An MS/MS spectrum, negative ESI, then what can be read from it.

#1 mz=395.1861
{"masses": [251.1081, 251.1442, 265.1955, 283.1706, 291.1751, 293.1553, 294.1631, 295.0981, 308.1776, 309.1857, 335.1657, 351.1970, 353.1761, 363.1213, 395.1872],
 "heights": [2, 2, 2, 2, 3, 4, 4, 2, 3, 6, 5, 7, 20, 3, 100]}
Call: Ion formula C24H27O5-; adduct and structure open.
Peaks:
  395.1872 = C24H27O5- precursor
  353.1761 = C22H25O4- (C2H2O lost)
  351.1970 = C23H27O3- (CO2 lost)
  335.1657 = C22H23O3- (C2H4O2 lost)
  309.1857 = C21H25O2- (C3H2O3 lost)
  308.1776 = C21H24O2-•
  295.0981 = C18H15O4- (C6H12O lost)
  294.1631 = C20H22O2-•
  293.1553 = C20H21O2- (C4H6O3 lost)
  291.1751 = C21H23O- (C3H4O4 lost)
  283.1706 = C19H23O2- (C5H4O3 lost)
  265.1955 = C20H25- (C4H2O5 lost)
  251.1442 = C18H19O- (C6H8O4 lost)
  251.1081 = C17H15O2- (C7H12O3 lost)
